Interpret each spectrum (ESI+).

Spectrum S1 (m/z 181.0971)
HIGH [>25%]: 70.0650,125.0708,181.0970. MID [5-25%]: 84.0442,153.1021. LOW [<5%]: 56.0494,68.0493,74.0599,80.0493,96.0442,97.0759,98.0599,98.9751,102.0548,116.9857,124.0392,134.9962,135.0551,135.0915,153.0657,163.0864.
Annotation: Ion formula C9H13N2O2+; adduct and structure open. Possibly formed in the source. (p = 0.99). Retention 2.4 min.
Peak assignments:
- 56.0494 C3H6N+ (loss of C6H7NO2)
- 70.0650 C4H8N+ (loss of C5H5NO2)
- 84.0442 C4H6NO+ (loss of C5H7NO)
- 98.0599 C5H8NO+ (loss of C4H5NO)
- 102.0548 C4H8NO2+ (loss of C5H5N)
- 125.0708 C6H9N2O+ (loss of C3H4O)
- 135.0915 C8H11N2+ (loss of CH2O2)
- 153.1021 C8H13N2O+ (loss of CO)
- 181.0970 C9H13N2O2+ precursor

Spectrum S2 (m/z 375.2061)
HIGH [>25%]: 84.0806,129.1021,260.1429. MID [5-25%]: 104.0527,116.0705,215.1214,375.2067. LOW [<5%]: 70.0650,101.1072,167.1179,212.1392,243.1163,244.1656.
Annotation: Likely formula C16H30N4O4S ([M+H]+, ion C16H31N4O4S+). (p = 1.00). Retention 2.4 min.
Peak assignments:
- 84.0806 C5H10N+
- 104.0527 C4H10NS+
- 116.0705 C5H10NO2+
- 129.1021 C6H13N2O+
- 215.1214 C10H19N2OS+ (loss of C6H12N2O3)
- 260.1429 C11H22N3O2S+ (loss of C5H9NO2)
- 375.2067 C16H31N4O4S+ precursor
Candidates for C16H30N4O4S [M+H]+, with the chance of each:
- 47% Met-Lys-Pro, CSCCC(N)C(=O)NC(CCCCN)C(=O)N1CCCC1C(=O)O
- 4% Lys-Met-Pro, CSCCC(NC(=O)C(N)CCCCN)C(=O)N1CCCC1C(=O)O
- 49% other

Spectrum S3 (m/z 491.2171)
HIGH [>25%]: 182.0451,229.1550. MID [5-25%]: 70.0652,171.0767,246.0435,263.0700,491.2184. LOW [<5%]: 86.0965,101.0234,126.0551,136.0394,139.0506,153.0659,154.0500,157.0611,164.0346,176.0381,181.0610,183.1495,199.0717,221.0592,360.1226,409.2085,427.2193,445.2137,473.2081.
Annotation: Ion formula C20H35N4O8S+; adduct and structure open. (p = 1.00). Retention 2.5 min.
Peak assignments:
- 70.0652 C4H8N+
- 101.0234 C4H5O3+
- 171.0767 C7H11N2O3+
- 182.0451 C8H8NO4+
- 183.1495 C10H19N2O+
- 229.1550 C11H21N2O3+
- 246.0435 C9H12NO5S+
- 491.2184 C20H35N4O8S+ precursor

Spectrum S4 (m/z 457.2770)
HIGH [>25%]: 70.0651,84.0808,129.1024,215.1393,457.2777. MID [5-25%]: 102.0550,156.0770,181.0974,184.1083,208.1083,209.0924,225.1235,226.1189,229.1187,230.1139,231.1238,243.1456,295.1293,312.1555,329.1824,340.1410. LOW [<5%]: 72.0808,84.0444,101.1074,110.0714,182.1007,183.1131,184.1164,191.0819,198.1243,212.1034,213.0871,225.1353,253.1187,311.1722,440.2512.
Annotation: Likely formula C20H36N6O6 ([M+H]+, ion C20H37N6O6+). (p = 1.00). Retention 2.5 min.
Peak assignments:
- 70.0651 C4H8N+
- 72.0808 C4H10N+
- 84.0444 C4H6NO+
- 84.0808 C5H10N+
- 101.1074 C5H13N2+
- 102.0550 C4H8NO2+
- 110.0714 C5H8N3+
- 129.1024 C6H13N2O+
- 156.0770 C6H10N3O2+
- 181.0974 C9H13N2O2+
- 183.1131 C9H15N2O2+
- 184.1083 C8H14N3O2+
- 191.0819 C10H11N2O2+
- 198.1243 C9H16N3O2+
- 208.1083 C10H14N3O2+
- 209.0924 C10H13N2O3+
- 212.1034 C9H14N3O3+
- 213.0871 C9H13N2O4+
- 215.1393 C10H19N2O3+
- 225.1235 C11H17N2O3+
- 225.1353 C10H17N4O2+
- 226.1189 C10H16N3O3+
- 230.1139 C9H16N3O4+
- 231.1238 C12H15N4O+
- 243.1456 C10H19N4O3+
- 253.1187 C12H17N2O4+
- 295.1293 C14H19N2O5+ (loss of C6H18N4O)
- 312.1555 C14H22N3O5+ (loss of C6H15N3O)
- 329.1824 C14H25N4O5+ (loss of C6H12N2O)
- 440.2512 C20H34N5O6+ (loss of NH3)
- 457.2777 C20H37N6O6+ precursor
Candidates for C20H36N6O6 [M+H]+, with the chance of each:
- 11% CC(C)C(NC(=O)C1CCCN1C(=O)C(CC(N)=O)NC(=O)C(N)CCCCN)C(=O)O (in silico)
- 89% other

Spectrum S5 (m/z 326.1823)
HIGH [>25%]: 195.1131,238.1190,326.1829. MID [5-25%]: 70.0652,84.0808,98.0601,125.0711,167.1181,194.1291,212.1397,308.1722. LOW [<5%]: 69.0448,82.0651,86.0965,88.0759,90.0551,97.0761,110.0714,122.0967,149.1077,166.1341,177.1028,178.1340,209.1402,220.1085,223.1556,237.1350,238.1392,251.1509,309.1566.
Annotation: Likely formula C14H23N5O4 ([M+H]+, ion C14H24N5O4+). (p = 0.86). Retention 2.6 min.
Peak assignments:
- 70.0652 C4H8N+
- 84.0808 C5H10N+
- 97.0761 C5H9N2+
- 98.0601 C5H8NO+
- 110.0714 C5H8N3+
- 122.0967 C8H12N+
- 125.0711 C6H9N2O+
- 166.1341 C9H16N3+ (loss of C5H8N2O4)
- 167.1181 C9H15N2O+ (loss of C5H9N3O3)
- 194.1291 C10H16N3O+ (loss of C4H8N2O3)
- 195.1131 C10H15N2O2+ (loss of C4H9N3O2)
- 212.1397 C10H18N3O2+ (loss of C4H6N2O2)
- 220.1085 C11H14N3O2+ (loss of C3H10N2O2)
- 237.1350 C11H17N4O2+ (loss of C3H7NO2)
- 238.1190 C11H16N3O3+ (loss of C3H8N2O)
- 308.1722 C14H22N5O3+ (loss of H2O)
- 326.1829 C14H24N5O4+ precursor

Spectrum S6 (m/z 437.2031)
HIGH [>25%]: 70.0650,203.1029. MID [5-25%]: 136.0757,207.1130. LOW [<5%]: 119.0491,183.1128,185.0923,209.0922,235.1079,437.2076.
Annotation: Likely formula C20H28N4O7 ([M+H]+, ion C20H29N4O7+). Class: Polypeptides. (p = 1.00). Retention 2.6 min.
Peak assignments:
- 70.0650 C4H8N+
- 136.0757 C8H10NO+
- 203.1029 C8H15N2O4+
- 207.1130 C11H15N2O2+
- 437.2076 C20H29N4O7+ precursor
Candidates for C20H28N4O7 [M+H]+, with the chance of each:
- 10% CC(NC(=O)C(N)Cc1ccc(O)cc1)C(=O)N1CCCC1C(=O)NC(CO)C(=O)O (in silico)
- 6% CC(N)C(=O)NC(Cc1ccc(O)cc1)C(=O)N1CCCC1C(=O)NC(CO)C(=O)O (in silico)
- 84% other

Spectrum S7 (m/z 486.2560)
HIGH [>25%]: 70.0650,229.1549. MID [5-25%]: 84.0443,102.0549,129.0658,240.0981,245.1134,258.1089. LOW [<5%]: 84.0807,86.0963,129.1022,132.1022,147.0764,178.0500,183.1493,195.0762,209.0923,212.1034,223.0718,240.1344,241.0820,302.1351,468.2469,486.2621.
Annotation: Likely formula C21H35N5O8 ([M+H]+, ion C21H36N5O8+). (p = 0.95). Retention 2.6 min.
Peak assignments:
- 70.0650 C4H8N+
- 84.0443 C4H6NO+
- 102.0549 C4H8NO2+
- 129.0658 C5H9N2O2+
- 229.1549 C11H21N2O3+
- 240.0981 C10H14N3O4+
- 245.1134 C10H17N2O5+
- 258.1089 C10H16N3O5+
Candidates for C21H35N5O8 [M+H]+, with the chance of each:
- 5% CCC(C)C(NC(=O)C1CCCN1C(=O)C(CCC(N)=O)NC(=O)C(N)CCC(=O)O)C(=O)O (in silico)
- 5% CC(C)CC(NC(=O)C1CCCN1C(=O)C(CCC(N)=O)NC(=O)C(N)CCC(=O)O)C(=O)O (in silico)
- 90% other

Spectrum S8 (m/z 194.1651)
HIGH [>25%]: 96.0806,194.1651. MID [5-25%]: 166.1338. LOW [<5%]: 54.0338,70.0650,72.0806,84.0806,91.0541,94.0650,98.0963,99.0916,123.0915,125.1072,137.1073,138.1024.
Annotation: Ion formula C11H20N3+; adduct and structure open. (p = 0.98). Retention 2.6 min.
Peak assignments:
- 72.0806 C4H10N+ (loss of C7H10N2)
- 84.0806 C5H10N+ (loss of C6H10N2)
- 96.0806 C6H10N+ (loss of C5H10N2)
- 123.0915 C7H11N2+ (loss of C4H9N)
- 166.1338 C9H16N3+ (loss of C2H4)
- 194.1651 C11H20N3+ precursor

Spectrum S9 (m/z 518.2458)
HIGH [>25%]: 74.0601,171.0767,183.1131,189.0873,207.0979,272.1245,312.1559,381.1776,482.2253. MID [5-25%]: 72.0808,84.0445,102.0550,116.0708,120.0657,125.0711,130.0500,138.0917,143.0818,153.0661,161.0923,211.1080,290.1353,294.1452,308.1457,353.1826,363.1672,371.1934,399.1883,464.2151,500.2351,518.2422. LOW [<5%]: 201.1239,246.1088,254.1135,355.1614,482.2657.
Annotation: Likely formula C21H35N5O10 ([M+H]+, ion C21H36N5O10+). (p = 0.98). Retention 2.6 min.
Peak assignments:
- 72.0808 C4H10N+
- 74.0601 C3H8NO+
- 84.0445 C4H6NO+
- 102.0550 C4H8NO2+
- 116.0708 C5H10NO2+
- 120.0657 C4H10NO3+
- 125.0711 C6H9N2O+
- 130.0500 C5H8NO3+
- 138.0917 C8H12NO+
- 143.0818 C6H11N2O2+
- 153.0661 C7H9N2O2+
- 161.0923 C6H13N2O3+
- 171.0767 C7H11N2O3+
- 183.1131 C9H15N2O2+
- 189.0873 C7H13N2O4+
- 201.1239 C9H17N2O3+
- 207.0979 C7H15N2O5+
- 211.1080 C10H15N2O3+
- 246.1088 C9H16N3O5+
- 272.1245 C11H18N3O5+
- 290.1353 C11H20N3O6+
- 294.1452 C14H20N3O4+
- 308.1457 C11H22N3O7+
- 312.1559 C14H22N3O5+
- 353.1826 C16H25N4O5+ (loss of C5H11NO5)
- 363.1672 C19H25NO6+•
- 482.2253 C21H32N5O8+ (loss of 2 H2O)
- 500.2351 C21H34N5O9+ (loss of H2O)
- 518.2422 C21H36N5O10+ precursor
Candidates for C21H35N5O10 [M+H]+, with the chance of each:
- 20% CC(C)C(NC(=O)C1CCC(=O)N1)C(=O)NC(C(=O)NC(CO)C(=O)NC(C(=O)O)C(C)O)C(C)O (in silico)
- 80% other

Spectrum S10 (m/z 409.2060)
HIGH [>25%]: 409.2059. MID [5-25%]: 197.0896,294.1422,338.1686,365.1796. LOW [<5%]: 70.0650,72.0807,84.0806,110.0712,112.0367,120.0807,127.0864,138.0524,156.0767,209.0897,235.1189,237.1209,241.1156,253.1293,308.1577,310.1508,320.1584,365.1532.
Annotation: Likely formula C17H30N4O6 ([M+Na]+, ion C17H30N4NaO6+). (p = 1.00). Retention 2.6 min.
Peak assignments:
- 70.0650 C4H8N+
- 72.0807 C4H10N+
- 110.0712 C5H8N3+
- 120.0807 C8H10N+
- 138.0524 C5H9NNaO2+
- 156.0767 C6H10N3O2+
- 197.0896 C7H14N2NaO3+
- 209.0897 C8H14N2NaO3+
- 235.1189 C11H15N4O2+ (loss of C6H15NaO4)
- 237.1209 C10H18N2NaO3+ (loss of C7H12N2O3)
- 241.1156 C9H18N2NaO4+ (loss of C8H12N2O2)
- 253.1293 C11H17N4O3+ (loss of C6H13NaO3)
- 294.1422 C12H21N3NaO4+ (loss of C5H9NO2)
- 308.1577 C13H23N3NaO4+ (loss of C4H7NO2)
- 338.1686 C14H25N3NaO5+ (loss of C3H5NO)
- 365.1796 C15H26N4NaO5+ (loss of C2H4O)
- 409.2059 C17H30N4NaO6+ precursor
Candidates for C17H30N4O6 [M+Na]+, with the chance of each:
- 9% CC(NC(=O)C1CCCN1C(=O)C(NC(=O)C(N)C(C)O)C(C)C)C(=O)O (in silico)
- 7% CC(C)C(NC(=O)C(N)C(C)O)C(=O)N1CCCC1C(=O)N(C)CC(=O)O
- 84% other

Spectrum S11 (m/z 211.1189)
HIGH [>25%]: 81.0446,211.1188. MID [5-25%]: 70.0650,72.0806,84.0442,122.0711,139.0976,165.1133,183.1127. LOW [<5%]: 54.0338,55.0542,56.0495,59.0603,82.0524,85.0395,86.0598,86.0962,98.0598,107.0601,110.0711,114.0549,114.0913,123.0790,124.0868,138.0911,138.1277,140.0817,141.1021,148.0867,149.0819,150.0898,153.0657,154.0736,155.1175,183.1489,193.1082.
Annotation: Likely formula C9H14N4O2 ([M+H]+, ion C9H15N4O2+). (p = 0.95). Retention 2.7 min.
Peak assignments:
- 54.0338 C3H4N+ (loss of C6H11N3O2)
- 70.0650 C4H8N+ (loss of C5H7N3O2)
- 72.0806 C4H10N+ (loss of C5H5N3O2)
- 81.0446 C4H5N2+ (loss of C5H10N2O2)
- 84.0442 C4H6NO+ (loss of C5H9N3O)
- 122.0711 C6H8N3+ (loss of C3H7NO2)
- 124.0868 C6H10N3+ (loss of C3H5NO2)
- 139.0976 C6H11N4+ (loss of C3H4O2)
- 140.0817 C6H10N3O+ (loss of C3H5NO)
- 149.0819 C7H9N4+ (loss of C2H6O2)
- 165.1133 C8H13N4+ (loss of CH2O2)
- 211.1188 C9H15N4O2+ precursor
Candidates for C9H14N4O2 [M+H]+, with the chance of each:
- 19% Cc1ncc(CNC(=O)C(C)O)c(N)n1 (in silico)
- 81% other

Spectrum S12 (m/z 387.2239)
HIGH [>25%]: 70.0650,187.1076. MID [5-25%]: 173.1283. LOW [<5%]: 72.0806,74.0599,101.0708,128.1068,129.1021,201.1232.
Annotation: Likely formula C17H30N4O6 ([M+H]+, ion C17H31N4O6+). (p = 1.00). Retention 2.7 min.
Peak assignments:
- 70.0650 C4H8N+
- 173.1283 C8H17N2O2+
- 187.1076 C8H15N2O3+
- 201.1232 C9H17N2O3+ (loss of C8H14N2O3)
Candidates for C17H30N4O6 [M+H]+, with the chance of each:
- 21% CC(NC(=O)C1CCCN1C(=O)C(NC(=O)C(N)C(C)O)C(C)C)C(=O)O (in silico)
- 79% other

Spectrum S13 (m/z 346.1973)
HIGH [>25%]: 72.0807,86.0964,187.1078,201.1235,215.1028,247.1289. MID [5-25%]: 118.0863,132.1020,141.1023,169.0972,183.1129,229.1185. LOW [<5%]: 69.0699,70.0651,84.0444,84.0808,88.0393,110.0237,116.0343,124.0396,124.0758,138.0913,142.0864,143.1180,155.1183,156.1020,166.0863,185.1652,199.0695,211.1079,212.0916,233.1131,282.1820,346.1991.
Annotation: Likely formula C15H27N3O6 ([M+H]+, ion C15H28N3O6+). (p = 0.99). Retention 2.8 min.
Peak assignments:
- 72.0807 C4H10N+
- 86.0964 C5H12N+
- 88.0393 C3H6NO2+
- 118.0863 C5H12NO2+
- 132.1020 C6H14NO2+
- 141.1023 C7H13N2O+
- 143.1180 C7H15N2O+
- 169.0972 C8H13N2O2+ (loss of C7H15NO4)
- 183.1129 C9H15N2O2+ (loss of C6H13NO4)
- 187.1078 C8H15N2O3+ (loss of C7H13NO3)
- 201.1235 C9H17N2O3+ (loss of C6H11NO3)
- 212.0916 C10H14NO4+ (loss of C5H14N2O2)
- 215.1028 C9H15N2O4+ (loss of C6H13NO2)
- 229.1185 C10H17N2O4+ (loss of C5H11NO2)
- 233.1131 C9H17N2O5+ (loss of C6H11NO)
- 247.1289 C10H19N2O5+ (loss of C5H9NO)
- 346.1991 C15H28N3O6+ precursor
Candidates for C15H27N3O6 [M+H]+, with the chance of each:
- 9% Val-Asp-Ile, CCC(C)C(NC(=O)C(CC(=O)O)NC(=O)C(N)C(C)C)C(=O)O
- 7% Val-Asp-Leu, CC(C)CC(NC(=O)C(CC(=O)O)NC(=O)C(N)C(C)C)C(=O)O
- 84% other

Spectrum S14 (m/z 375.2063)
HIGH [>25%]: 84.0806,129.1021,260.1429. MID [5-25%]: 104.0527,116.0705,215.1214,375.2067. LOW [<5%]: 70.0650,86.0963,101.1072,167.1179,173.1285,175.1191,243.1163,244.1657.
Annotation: Likely formula C16H30N4O4S ([M+H]+, ion C16H31N4O4S+). (p = 1.00). Retention 2.8 min.
Peak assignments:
- 84.0806 C5H10N+
- 104.0527 C4H10NS+
- 116.0705 C5H10NO2+
- 129.1021 C6H13N2O+
- 215.1214 C10H19N2OS+ (loss of C6H12N2O3)
- 260.1429 C11H22N3O2S+ (loss of C5H9NO2)
- 375.2067 C16H31N4O4S+ precursor
Candidates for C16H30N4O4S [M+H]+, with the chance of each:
- 47% Met-Lys-Pro, CSCCC(N)C(=O)NC(CCCCN)C(=O)N1CCCC1C(=O)O
- 4% Lys-Met-Pro, CSCCC(NC(=O)C(N)CCCCN)C(=O)N1CCCC1C(=O)O
- 49% other

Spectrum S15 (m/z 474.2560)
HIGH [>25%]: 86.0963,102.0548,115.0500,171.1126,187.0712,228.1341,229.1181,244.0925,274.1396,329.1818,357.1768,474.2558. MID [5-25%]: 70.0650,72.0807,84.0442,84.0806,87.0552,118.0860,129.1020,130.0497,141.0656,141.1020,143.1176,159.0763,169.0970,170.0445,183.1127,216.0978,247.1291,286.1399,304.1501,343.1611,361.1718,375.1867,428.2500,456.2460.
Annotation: Likely formula C20H35N5O8 ([M+H]+, ion C20H36N5O8+). (p = 0.98). Retention 2.8 min.
Peak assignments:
- 70.0650 C4H8N+
- 72.0807 C4H10N+
- 84.0442 C4H6NO+
- 84.0806 C5H10N+
- 86.0963 C5H12N+
- 87.0552 C3H7N2O+
- 102.0548 C4H8NO2+
- 115.0500 C4H7N2O2+
- 118.0860 C5H12NO2+
- 129.1020 C6H13N2O+
- 130.0497 C5H8NO3+
- 141.0656 C6H9N2O2+
- 141.1020 C7H13N2O+
- 143.1176 C7H15N2O+
- 159.0763 C6H11N2O3+
- 169.0970 C8H13N2O2+
- 170.0445 C7H8NO4+
- 171.1126 C8H15N2O2+
- 183.1127 C9H15N2O2+
- 187.0712 C7H11N2O4+
- 216.0978 C8H14N3O4+
- 228.1341 C10H18N3O3+
- 229.1181 C10H17N2O4+
- 244.0925 C9H14N3O5+
- 247.1291 C10H19N2O5+
- 274.1396 C11H20N3O5+
- 286.1399 C12H20N3O5+ (loss of C8H16N2O3)
- 304.1501 C12H22N3O6+ (loss of C8H14N2O2)
- 329.1818 C14H25N4O5+ (loss of C6H11NO3)
- 343.1611 C14H23N4O6+ (loss of C6H13NO2)
- 357.1768 C15H25N4O6+ (loss of C5H11NO2)
- 361.1718 C14H25N4O7+ (loss of C6H11NO)
- 375.1867 C15H27N4O7+ (loss of C5H9NO)
- 428.2500 C19H34N5O6+ (loss of CH2O2)
- 456.2460 C20H34N5O7+ (loss of H2O)
- 474.2558 C20H36N5O8+ precursor

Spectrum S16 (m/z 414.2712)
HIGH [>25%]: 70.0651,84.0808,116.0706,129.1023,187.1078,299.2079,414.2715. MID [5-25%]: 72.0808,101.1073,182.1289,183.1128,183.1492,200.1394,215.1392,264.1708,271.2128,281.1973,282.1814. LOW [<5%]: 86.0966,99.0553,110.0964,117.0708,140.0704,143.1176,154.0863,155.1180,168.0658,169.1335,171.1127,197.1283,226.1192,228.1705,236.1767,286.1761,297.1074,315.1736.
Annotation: Likely formula C19H35N5O5 ([M+H]+, ion C19H36N5O5+). (p = 0.96). Retention 2.8 min.
Peak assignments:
- 70.0651 C4H8N+
- 72.0808 C4H10N+
- 84.0808 C5H10N+
- 101.1073 C5H13N2+
- 116.0706 C5H10NO2+
- 129.1023 C6H13N2O+
- 140.0704 C7H10NO2+
- 155.1180 C8H15N2O+
- 182.1289 C9H16N3O+
- 183.1128 C9H15N2O2+
- 183.1492 C10H19N2O+
- 187.1078 C8H15N2O3+
- 200.1394 C9H18N3O2+
- 215.1392 C10H19N2O3+ (loss of C9H17N3O2)
- 226.1192 C10H16N3O3+ (loss of C9H20N2O2)
- 264.1708 C14H22N3O2+ (loss of C5H14N2O3)
- 271.2128 C13H27N4O2+ (loss of C6H9NO3)
- 281.1973 C14H25N4O2+ (loss of C5H11NO3)
- 282.1814 C14H24N3O3+ (loss of C5H12N2O2)
- 299.2079 C14H27N4O3+ (loss of C5H9NO2)
- 414.2715 C19H36N5O5+ precursor
Candidates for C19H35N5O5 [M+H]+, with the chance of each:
- 17% CC(NC(=O)C(N)CCCCN)C(=O)NC(C(=O)N1CCCC1C(=O)O)C(C)C (in silico)
- 83% other

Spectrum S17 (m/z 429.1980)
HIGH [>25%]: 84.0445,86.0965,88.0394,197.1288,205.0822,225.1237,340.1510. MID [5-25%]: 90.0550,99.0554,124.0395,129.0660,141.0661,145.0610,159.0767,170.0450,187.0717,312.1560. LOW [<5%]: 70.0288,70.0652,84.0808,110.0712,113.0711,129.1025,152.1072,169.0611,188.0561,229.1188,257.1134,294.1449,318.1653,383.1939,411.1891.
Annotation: Likely formula C18H28N4O8 ([M+H]+, ion C18H29N4O8+). (p = 0.99). Retention 2.8 min.
Peak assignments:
- 84.0445 C4H6NO+
- 86.0965 C5H12N+
- 88.0394 C3H6NO2+
- 90.0550 C3H8NO2+
- 99.0554 C4H7N2O+
- 124.0395 C6H6NO2+
- 129.0660 C5H9N2O2+
- 141.0661 C6H9N2O2+
- 145.0610 C5H9N2O3+
- 159.0767 C6H11N2O3+
- 170.0450 C7H8NO4+
- 187.0717 C7H11N2O4+
- 197.1288 C10H17N2O2+
- 205.0822 C7H13N2O5+
- 225.1237 C11H17N2O3+
- 312.1560 C14H22N3O5+ (loss of C4H7NO3)
- 340.1510 C15H22N3O6+ (loss of C3H7NO2)

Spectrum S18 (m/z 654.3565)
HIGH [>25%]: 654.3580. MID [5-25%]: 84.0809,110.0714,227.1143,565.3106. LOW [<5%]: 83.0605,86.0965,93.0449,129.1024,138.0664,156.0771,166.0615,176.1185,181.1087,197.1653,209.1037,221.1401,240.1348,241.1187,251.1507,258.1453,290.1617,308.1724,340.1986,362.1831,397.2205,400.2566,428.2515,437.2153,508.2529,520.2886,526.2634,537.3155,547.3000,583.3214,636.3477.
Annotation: Likely formula C28H47N9O9 ([M+H]+, ion C28H48N9O9+). (p = 0.99). Retention 2.9 min.
Peak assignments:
- 83.0605 C4H7N2+
- 84.0809 C5H10N+
- 86.0965 C5H12N+
- 110.0714 C5H8N3+
- 129.1024 C6H13N2O+
- 138.0664 C6H8N3O+
- 156.0771 C6H10N3O2+
- 176.1185 C10H14N3+
- 181.1087 C8H13N4O+
- 209.1037 C9H13N4O2+
- 221.1401 C11H17N4O+
- 227.1143 C9H15N4O3+
- 240.1348 C11H18N3O3+
- 251.1507 C12H19N4O2+
- 290.1617 C14H20N5O2+
- 397.2205 C19H31N3O6+•
- 400.2566 C19H30N9O+
- 428.2515 C20H30N9O2+
- 636.3477 C28H46N9O8+ (loss of H2O)
- 654.3580 C28H48N9O9+ precursor

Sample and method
Source: Bifidobacterium longum
MS platform: Orbitrap Fusion Lumos
Preparation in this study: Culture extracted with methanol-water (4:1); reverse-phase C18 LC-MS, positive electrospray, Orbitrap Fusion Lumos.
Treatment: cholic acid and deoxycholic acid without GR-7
Time: 8 hours
Method: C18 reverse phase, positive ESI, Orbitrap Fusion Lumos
Material: culture
Extract: methanol-water (4:1)
Study: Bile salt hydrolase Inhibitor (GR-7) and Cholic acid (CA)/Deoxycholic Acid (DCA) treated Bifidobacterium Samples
Tags: Bifidobacterium, Bile Acids, GR-7
